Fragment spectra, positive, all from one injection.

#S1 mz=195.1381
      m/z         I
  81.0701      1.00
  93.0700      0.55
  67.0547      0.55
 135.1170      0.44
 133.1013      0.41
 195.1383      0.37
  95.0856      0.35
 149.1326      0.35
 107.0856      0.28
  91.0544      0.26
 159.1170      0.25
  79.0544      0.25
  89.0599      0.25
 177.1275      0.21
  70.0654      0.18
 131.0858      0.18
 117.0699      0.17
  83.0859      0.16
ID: Level 4: C12H19O2+. Observed at 8.1 min.
Assigned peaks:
m/z 195.1383 precursor
m/z 177.1275 C12H17O+ (H2O lost)
m/z 159.1170 C12H15+ (2 H2O lost)
m/z 149.1326 C11H17+ (CH2O2 lost)
m/z 135.1170 C10H15+ (C2H4O2 lost)
m/z 133.1013 C10H13+ (C2H6O2 lost)
m/z 131.0858 C10H11+ (C2H8O2 lost)
m/z 117.0699 C9H9+ (C3H10O2 lost)
m/z 107.0856 C8H11+ (C4H8O2 lost)
m/z 95.0856 C7H11+
m/z 93.0700 C7H9+
m/z 91.0544 C7H7+
m/z 83.0859 C6H11+
m/z 81.0701 C6H9+
m/z 79.0544 C6H7+
m/z 67.0547 C5H7+

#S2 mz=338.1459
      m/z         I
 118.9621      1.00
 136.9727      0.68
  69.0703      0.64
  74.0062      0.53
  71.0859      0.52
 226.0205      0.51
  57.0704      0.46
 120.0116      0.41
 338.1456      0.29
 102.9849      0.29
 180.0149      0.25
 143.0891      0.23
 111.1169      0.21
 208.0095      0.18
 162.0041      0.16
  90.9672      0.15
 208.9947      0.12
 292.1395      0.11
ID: C14H28NO4S2+; most likely C14H27NO4S2 as [M+H]+. No structure assigned. Likely class: Carboxylic acids and derivatives. Confidence 0.98. Observed at 8.2 min.
Possible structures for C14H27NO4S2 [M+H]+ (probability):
0.05 CCCCC(CC)COC(=O)CCSSCC(N)C(=O)O (in silico)
0.05 CCCCCCCCOC(=O)CCSSCC(N)C(=O)O (in silico)
0.90 something else
Assigned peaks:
m/z 338.1456 precursor
m/z 292.1395 C13H26NO2S2+ (CH2O2 lost)
m/z 226.0205 C6H12NO4S2+
m/z 208.9947 C6H9O4S2+
m/z 208.0095 C6H10NO3S2+
m/z 180.0149 C5H10NO2S2+
m/z 162.0041 C5H8NOS2+
m/z 143.0891 C8H15S+
m/z 136.9727 C3H5O2S2+
m/z 120.0116 C3H6NO2S+
m/z 118.9621 C3H3OS2+
m/z 111.1169 C8H15+
m/z 102.9849 C3H3O2S+
m/z 90.9672 C2H3S2+
m/z 74.0062 C2H4NS+
m/z 71.0859 C5H11+
m/z 69.0703 C5H9+
m/z 57.0704 C4H9+

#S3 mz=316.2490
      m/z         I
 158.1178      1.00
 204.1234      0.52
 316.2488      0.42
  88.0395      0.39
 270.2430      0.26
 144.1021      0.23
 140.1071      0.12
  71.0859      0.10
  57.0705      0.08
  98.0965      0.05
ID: Ion formula C17H34NO4+; adduct and structure open. Likely class: Carboxylic acids and derivatives. Confidence 1.00. Observed at 8.3 min.
Assigned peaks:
m/z 316.2488 precursor
m/z 270.2430 C16H32NO2+ (CH2O2 lost)
m/z 204.1234 C9H18NO4+
m/z 158.1178 C8H16NO2+
m/z 144.1021 C7H14NO2+
m/z 140.1071 C8H14NO+
m/z 98.0965 C6H12N+
m/z 88.0395 C3H6NO2+
m/z 71.0859 C5H11+
m/z 57.0705 C4H9+

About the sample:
Source: Bacteroides thetaiotaomicron
MS platform: Q Exactive
Preparation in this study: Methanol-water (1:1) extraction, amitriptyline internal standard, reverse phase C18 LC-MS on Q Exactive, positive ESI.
Setting: anaerobic
Strain: VPI-5482
Extract: methanol-water (1:1)
Time: 6 h
Material: culture supernatant
Medium: diluted BHI
Treatment: phloretin
Dose: 100 uL
Method: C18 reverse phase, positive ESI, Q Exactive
Data set: Bacteroides thetaiotaomicron
Tags: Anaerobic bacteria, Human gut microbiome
